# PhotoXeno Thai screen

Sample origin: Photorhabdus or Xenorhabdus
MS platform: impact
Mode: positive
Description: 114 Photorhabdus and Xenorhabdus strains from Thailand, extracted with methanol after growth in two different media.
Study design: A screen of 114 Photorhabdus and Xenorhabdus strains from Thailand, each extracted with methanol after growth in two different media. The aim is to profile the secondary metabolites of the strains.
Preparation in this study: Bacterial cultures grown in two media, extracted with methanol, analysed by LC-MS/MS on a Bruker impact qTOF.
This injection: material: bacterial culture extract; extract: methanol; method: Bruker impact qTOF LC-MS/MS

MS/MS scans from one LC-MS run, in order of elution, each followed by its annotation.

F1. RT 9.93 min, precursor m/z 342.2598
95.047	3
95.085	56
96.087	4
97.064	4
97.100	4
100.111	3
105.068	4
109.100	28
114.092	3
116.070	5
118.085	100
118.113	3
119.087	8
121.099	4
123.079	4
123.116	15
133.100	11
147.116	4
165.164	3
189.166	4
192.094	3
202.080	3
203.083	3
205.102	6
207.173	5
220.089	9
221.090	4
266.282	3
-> Ion formula C19H36NO4+; adduct and structure open. Class: Carboxylic acids and derivatives.
Peak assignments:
  95.085 C7H11+
  97.064 C6H9O+
  97.100 C7H13+
  105.068 C8H9+
  109.100 C8H13+
  116.070 C5H10NO2+
  118.085 C5H12NO2+
  123.079 C8H11O+
  123.116 C9H15+
  133.100 C10H13+
  207.173 C14H23O+ (C5H13NO3 lost)

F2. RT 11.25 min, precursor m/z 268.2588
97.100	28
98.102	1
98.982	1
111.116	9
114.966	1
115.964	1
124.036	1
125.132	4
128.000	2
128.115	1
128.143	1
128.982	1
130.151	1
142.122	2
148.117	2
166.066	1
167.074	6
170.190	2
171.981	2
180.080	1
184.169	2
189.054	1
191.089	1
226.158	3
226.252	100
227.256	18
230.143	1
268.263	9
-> Ion formula C17H34NO+; adduct and structure open.
Chance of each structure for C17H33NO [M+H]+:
  17% CCCCC=CCCCCCCCCCNC(C)=O (in silico)
  83% something else
Peak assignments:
  97.100 C7H13+ (C10H21NO lost)
  111.116 C8H15+ (C9H19NO lost)
  226.252 C15H32N+ (C2H2O lost)
  268.263 C17H34NO+ precursor

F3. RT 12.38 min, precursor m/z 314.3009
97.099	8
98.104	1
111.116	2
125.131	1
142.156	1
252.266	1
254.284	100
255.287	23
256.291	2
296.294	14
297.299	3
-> C19H40NO2+; most likely C19H39NO2 as [M+H]+. No structure assigned.
Chance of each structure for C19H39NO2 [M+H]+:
  10% CCCCCCCCCCCCCCC(O)C(C)NC(C)=O (in silico)
  90% something else
Peak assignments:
  97.099 C7H13+
  254.284 C17H36N+ (C2H4O2 lost)
  296.294 C19H38NO+ (H2O lost)

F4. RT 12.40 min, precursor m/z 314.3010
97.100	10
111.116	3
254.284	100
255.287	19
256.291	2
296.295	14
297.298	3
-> C19H40NO2+; most likely C19H39NO2 as [M+H]+. No structure assigned.
Chance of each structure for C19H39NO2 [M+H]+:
  10% CCCCCCCCCCCCCCC(O)C(C)NC(C)=O (in silico)
  90% something else
Peak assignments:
  97.100 C7H13+
  254.284 C17H36N+ (C2H4O2 lost)
  296.295 C19H38NO+ (H2O lost)

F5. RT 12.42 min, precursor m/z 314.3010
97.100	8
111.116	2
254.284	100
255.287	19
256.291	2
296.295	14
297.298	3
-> C19H40NO2+; most likely C19H39NO2 as [M+H]+. No structure assigned.
Chance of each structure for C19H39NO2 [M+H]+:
  10% CCCCCCCCCCCCCCC(O)C(C)NC(C)=O (in silico)
  90% something else
Peak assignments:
  97.100 C7H13+
  254.284 C17H36N+ (C2H4O2 lost)
  296.295 C19H38NO+ (H2O lost)

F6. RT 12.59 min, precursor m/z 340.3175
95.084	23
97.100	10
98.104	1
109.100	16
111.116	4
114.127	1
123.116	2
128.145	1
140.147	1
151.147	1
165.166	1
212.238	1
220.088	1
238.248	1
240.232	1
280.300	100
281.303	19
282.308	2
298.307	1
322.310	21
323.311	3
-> C21H42NO2+; most likely C21H41NO2 as [M+H]+. No structure assigned.
Peak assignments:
  95.084 C7H11+
  97.100 C7H13+
  109.100 C8H13+
  280.300 C19H38N+ (C2H4O2 lost)
  322.310 C21H40NO+ (H2O lost)

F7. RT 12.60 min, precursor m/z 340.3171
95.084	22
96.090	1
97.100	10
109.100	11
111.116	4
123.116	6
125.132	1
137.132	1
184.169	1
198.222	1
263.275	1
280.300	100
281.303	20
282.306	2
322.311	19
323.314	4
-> C21H42NO2+; most likely C21H41NO2 as [M+H]+. No structure assigned.
Peak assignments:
  95.084 C7H11+
  97.100 C7H13+
  109.100 C8H13+
  123.116 C9H15+
  280.300 C19H38N+ (C2H4O2 lost)
  322.311 C21H40NO+ (H2O lost)

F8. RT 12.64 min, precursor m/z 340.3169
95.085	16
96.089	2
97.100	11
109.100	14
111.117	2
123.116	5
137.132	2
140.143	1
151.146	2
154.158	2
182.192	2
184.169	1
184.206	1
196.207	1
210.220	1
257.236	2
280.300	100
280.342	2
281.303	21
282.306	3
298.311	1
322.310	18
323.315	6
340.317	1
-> C21H42NO2+; most likely C21H41NO2 as [M+H]+. No structure assigned.
Peak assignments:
  95.085 C7H11+
  97.100 C7H13+
  109.100 C8H13+
  123.116 C9H15+
  280.300 C19H38N+ (C2H4O2 lost)
  322.310 C21H40NO+ (H2O lost)
  340.317 C21H42NO2+ precursor
